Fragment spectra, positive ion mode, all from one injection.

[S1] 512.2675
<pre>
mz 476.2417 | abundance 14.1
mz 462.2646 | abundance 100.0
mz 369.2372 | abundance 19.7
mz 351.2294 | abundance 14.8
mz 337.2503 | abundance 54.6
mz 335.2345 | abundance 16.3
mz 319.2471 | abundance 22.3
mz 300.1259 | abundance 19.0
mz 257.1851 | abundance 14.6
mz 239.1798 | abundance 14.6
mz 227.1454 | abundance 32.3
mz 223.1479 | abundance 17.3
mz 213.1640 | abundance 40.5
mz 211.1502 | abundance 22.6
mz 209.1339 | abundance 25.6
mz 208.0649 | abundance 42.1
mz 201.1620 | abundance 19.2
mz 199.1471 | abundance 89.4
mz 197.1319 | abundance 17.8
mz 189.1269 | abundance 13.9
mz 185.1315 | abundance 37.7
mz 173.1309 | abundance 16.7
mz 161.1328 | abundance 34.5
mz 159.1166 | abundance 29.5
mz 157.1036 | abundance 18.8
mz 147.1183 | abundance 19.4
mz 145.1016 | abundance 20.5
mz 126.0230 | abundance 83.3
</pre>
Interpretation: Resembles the [M+H-H2O]+ spectrum of taurohyocholic acid (CC(CCC(=O)NCCS(=O)(=O)O)C1CCC2C3C(O)C(O)C4CC(O)CCC4(C)C3CCC12C, m/z 498.2884); the precursor differs by +O -H2. 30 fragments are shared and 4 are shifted. That gives C26H42NO7S+. Treat the relationship as a lead only. RT = 3.8 min.
Peak formulas, by exact mass: 126.0230: C2H8NO3S+ | 145.1016: C11H13+ | 157.1036: C9H17S+ | 159.1166: C12H15+ | 161.1328: C12H17+ | 173.1309: C13H17+ | 185.1315: C14H17+ | 189.1269: C13H17O+ | 197.1319: C15H17+ | 199.1471: C15H19+ | 201.1620: C15H21+ | 208.0649: C7H14NO4S+ | 211.1502: C13H23S+ | 213.1640: C16H21+ | 223.1479: C17H19+ | 227.1454: C13H23OS+ | 239.1798: C18H23+ | 300.1259: C14H22NO4S+ | 337.2503: C24H33O+ | 351.2294: C24H31O2+

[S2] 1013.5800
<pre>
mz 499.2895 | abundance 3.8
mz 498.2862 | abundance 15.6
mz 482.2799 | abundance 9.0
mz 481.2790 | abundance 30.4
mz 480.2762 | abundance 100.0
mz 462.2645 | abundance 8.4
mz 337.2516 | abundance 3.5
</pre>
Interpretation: The ion is C52H89N2O13S2+. This ion alone may not settle the call. Confidence 0.92. RT = 4.1 min

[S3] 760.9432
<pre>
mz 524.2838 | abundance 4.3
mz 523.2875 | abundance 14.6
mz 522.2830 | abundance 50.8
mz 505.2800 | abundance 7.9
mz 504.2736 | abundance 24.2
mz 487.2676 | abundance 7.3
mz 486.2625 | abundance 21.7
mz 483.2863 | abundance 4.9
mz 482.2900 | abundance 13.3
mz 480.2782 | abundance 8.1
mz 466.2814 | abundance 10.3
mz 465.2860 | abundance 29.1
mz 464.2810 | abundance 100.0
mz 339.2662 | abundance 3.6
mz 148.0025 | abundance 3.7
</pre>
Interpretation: Not annotated. RT = 4.4 min

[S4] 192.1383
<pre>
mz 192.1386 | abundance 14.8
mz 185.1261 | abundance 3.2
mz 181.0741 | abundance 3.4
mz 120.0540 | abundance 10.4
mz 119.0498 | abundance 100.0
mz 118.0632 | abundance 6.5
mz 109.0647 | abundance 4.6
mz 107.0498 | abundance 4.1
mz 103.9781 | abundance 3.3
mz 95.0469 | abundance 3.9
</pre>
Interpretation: The ion is C12H18NO+. Likely class: Benzene and substituted derivatives. Confidence 1.00. RT = 4.5 min.
Peak formulas, by exact mass: 107.0498: C7H7O+ (loss of C5H11N) | 109.0647: C7H9O+ (loss of C5H9N) | 119.0498: C8H7O+ (loss of C4H11N) | 192.1386: precursor

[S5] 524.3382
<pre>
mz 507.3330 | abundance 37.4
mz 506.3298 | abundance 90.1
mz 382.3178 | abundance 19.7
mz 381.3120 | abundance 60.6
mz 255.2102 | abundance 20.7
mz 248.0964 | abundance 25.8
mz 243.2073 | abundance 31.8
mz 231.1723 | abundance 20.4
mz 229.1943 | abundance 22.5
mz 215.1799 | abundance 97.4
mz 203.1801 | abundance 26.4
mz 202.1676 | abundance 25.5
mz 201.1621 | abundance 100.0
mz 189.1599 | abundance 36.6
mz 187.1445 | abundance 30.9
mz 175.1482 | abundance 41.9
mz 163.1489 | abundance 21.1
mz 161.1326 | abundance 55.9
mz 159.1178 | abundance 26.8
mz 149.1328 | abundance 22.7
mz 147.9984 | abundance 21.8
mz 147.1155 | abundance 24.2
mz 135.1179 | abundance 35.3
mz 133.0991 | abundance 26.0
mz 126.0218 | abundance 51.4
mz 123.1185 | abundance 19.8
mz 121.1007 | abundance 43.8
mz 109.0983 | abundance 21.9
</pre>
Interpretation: The ion is C29H50NO5S+. Confidence 0.99. RT = 5.4 min.
Peak formulas, by exact mass: 121.1007: C9H13+ | 126.0218: C2H8NO3S+ | 135.1179: C10H15+ | 147.1155: C11H15+ | 149.1328: C11H17+ | 159.1178: C12H15+ | 161.1326: C12H17+ | 163.1489: C12H19+ | 175.1482: C13H19+ | 201.1621: C15H21+ | 203.1801: C15H23+ | 215.1799: C16H23+ | 229.1943: C17H25+ | 231.1723: C16H23O+ | 248.0964: C10H18NO4S+ | 255.2102: C19H27+ | 381.3120: C27H41O+ | 506.3298: C29H48NO4S+ (loss of H2O)

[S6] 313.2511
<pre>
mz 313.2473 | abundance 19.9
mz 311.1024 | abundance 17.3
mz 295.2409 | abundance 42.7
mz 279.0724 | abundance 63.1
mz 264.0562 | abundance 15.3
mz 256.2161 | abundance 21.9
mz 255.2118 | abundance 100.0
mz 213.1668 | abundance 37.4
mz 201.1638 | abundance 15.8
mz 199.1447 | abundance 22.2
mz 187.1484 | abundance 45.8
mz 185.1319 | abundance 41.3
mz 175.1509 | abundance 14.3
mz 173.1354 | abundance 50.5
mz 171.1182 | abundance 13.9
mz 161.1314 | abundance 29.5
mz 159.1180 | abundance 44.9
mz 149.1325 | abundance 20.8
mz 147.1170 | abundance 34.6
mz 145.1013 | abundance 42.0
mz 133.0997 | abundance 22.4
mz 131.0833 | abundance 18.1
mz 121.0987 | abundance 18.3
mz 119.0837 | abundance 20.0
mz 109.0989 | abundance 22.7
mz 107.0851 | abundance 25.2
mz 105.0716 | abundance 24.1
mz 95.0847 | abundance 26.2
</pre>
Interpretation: The ion is C22H33O+. Confidence 0.98. RT = 5.5 min.
Structure candidates, most likely first: CC(C=O)C1CCC2C3=CC=C4CCCCC4(C)C3CCC21C as [M+H]+ 0.11 | CC(C=O)C1CCC2C3CC=C4CC(O)CCC4(C)C3CCC12C as [M+H-H2O]+ 0.08 | CC(=O)C1CCC2C3=CC=C4CC(C)CCC4(C)C3CCC12C as [M+H]+ 0.04 | CC(=O)C1C(C)CC2C3CCC4CC=CCC4(C)C3=CCC21C as [M+H]+ 0.04 | none of these 0.73
Peak formulas, by exact mass: 95.0847: C7H11+ | 107.0851: C8H11+ | 133.0997: C10H13+ | 145.1013: C11H13+ | 147.1170: C11H15+ | 149.1325: C11H17+ | 159.1180: C12H15+ | 161.1314: C12H17+ | 171.1182: C13H15+ | 185.1319: C14H17+ | 187.1484: C14H19+ | 201.1638: C15H21+ | 255.2118: C19H27+ (loss of C3H6O) | 295.2409: C22H31+ (loss of H2O)

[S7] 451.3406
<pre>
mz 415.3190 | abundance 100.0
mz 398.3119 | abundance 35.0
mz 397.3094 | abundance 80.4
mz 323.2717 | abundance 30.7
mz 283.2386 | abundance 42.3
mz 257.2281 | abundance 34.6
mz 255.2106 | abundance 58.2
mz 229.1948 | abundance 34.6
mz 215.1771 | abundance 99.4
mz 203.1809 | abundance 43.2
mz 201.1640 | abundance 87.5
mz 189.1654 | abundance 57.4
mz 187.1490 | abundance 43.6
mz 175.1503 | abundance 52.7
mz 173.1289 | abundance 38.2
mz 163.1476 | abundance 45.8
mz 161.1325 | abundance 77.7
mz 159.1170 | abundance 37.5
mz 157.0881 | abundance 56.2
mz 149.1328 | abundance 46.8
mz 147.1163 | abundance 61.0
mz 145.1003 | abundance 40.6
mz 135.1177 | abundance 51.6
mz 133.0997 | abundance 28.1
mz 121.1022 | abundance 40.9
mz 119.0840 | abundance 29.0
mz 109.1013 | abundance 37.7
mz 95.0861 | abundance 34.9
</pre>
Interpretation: The ion is C27H47O5+. Confidence 1.00. RT = 5.6 min.
Structure candidates for C27H46O5 [M+H]+, most likely first: 3alpha,12alpha,24R-Trihydroxy-5beta-cholestan-26-oic acid, CC(CCC(O)C(C)C(=O)O)C1CCC2C3CCC4CC(O)CCC4(C)C3CC(O)C12C 0.20 | 3alpha,7alpha,24-trihydroxy-5beta-cholestan-26-oic acid, CC(CCC(O)C(C)C(=O)O)C1CCC2C3C(O)CC4CC(O)CCC4(C)C3CCC12C 0.20 | none of these 0.60
Peak formulas, by exact mass: 95.0861: C7H11+ | 109.1013: C8H13+ | 119.0840: C9H11+ | 121.1022: C9H13+ | 133.0997: C10H13+ | 135.1177: C10H15+ | 145.1003: C11H13+ | 147.1163: C11H15+ | 149.1328: C11H17+ | 159.1170: C12H15+ | 161.1325: C12H17+ | 163.1476: C12H19+ | 187.1490: C14H19+ | 189.1654: C14H21+ | 201.1640: C15H21+ | 203.1809: C15H23+ | 229.1948: C17H25+ | 257.2281: C19H29+ | 323.2717: C24H35+ | 397.3094: C27H41O2+ (loss of 3 H2O) | 415.3190: C27H43O3+ (loss of 2 H2O)

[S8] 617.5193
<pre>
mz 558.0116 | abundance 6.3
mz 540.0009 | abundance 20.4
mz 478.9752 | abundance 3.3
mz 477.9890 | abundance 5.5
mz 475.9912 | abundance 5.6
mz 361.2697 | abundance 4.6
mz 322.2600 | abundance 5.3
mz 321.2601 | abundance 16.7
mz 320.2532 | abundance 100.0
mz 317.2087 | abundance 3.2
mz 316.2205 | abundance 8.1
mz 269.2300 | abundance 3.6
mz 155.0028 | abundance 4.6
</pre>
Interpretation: The ion is C36H70N2NaO4+. Confidence 0.96. RT = 5.9 min.
Peak formulas, by exact mass: 320.2532: C18H35NNaO2+ | 321.2601: C24H33+ | 361.2697: C21H38NaO3+

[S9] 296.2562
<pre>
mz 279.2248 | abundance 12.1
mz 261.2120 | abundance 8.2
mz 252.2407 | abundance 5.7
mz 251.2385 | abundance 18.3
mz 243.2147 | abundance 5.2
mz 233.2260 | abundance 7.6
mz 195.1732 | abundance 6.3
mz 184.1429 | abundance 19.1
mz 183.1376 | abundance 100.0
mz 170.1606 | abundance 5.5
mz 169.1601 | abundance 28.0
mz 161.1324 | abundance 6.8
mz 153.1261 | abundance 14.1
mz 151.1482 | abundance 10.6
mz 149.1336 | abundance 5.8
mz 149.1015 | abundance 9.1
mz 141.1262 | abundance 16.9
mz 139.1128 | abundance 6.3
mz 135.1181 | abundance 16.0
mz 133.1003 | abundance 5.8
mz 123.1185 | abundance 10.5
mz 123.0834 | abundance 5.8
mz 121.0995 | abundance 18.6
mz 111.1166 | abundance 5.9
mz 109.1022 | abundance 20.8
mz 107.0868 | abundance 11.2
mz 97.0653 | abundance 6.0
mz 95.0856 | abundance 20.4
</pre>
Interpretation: The ion is C18H34NO2+. Confidence 0.99. RT = 6.0 min.
Peak formulas, by exact mass: 95.0856: C7H11+ | 97.0653: C6H9O+ | 107.0868: C8H11+ | 109.1022: C8H13+ | 111.1166: C8H15+ | 133.1003: C10H13+ | 135.1181: C10H15+ | 139.1128: C9H15O+ | 141.1262: C9H17O+ | 149.1336: C11H17+ | 151.1482: C11H19+ | 153.1261: C10H17O+ | 161.1324: C12H17+ | 169.1601: C11H21O+ | 183.1376: C11H19O2+ | 195.1732: C13H23O+ | 233.2260: C17H29+ (loss of CH5NO2) | 251.2385: C17H31O+ (loss of CH3NO)

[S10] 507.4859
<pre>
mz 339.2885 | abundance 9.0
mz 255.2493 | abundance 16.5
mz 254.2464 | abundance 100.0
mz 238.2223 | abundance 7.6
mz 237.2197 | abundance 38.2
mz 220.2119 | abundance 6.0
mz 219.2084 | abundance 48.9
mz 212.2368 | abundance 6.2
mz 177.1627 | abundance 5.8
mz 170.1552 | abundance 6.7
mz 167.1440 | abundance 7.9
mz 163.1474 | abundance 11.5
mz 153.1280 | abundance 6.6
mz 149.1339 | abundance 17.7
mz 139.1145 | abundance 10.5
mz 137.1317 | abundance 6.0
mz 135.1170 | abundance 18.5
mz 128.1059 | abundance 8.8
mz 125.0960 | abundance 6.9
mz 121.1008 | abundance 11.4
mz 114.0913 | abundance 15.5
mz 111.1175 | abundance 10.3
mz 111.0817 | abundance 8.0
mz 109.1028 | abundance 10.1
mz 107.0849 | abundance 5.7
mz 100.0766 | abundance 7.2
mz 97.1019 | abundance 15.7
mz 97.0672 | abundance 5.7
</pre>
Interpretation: The ion is C32H63N2O2+. Confidence 0.91. RT = 6.6 min.
Peak formulas, by exact mass: 97.1019: C7H13+ | 100.0766: C5H10NO+ | 107.0849: C8H11+ | 111.0817: C7H11O+ | 111.1175: C8H15+ | 114.0913: C6H12NO+ | 121.1008: C9H13+ | 125.0960: C8H13O+ | 128.1059: C7H14NO+ | 135.1170: C10H15+ | 137.1317: C10H17+ | 153.1280: C10H17O+ | 163.1474: C12H19+ | 167.1440: C11H19O+ | 170.1552: C10H20NO+ | 177.1627: C13H21+ | 212.2368: C14H30N+ | 219.2084: C11H27N2O2+ | 237.2197: C16H29O+ | 254.2464: C16H32NO+

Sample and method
Source given for the study: animalia
MS platform: maXis
Preparation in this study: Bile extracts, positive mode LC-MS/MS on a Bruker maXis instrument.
Material: bile
Method: positive mode LC-MS/MS, maXis
Project: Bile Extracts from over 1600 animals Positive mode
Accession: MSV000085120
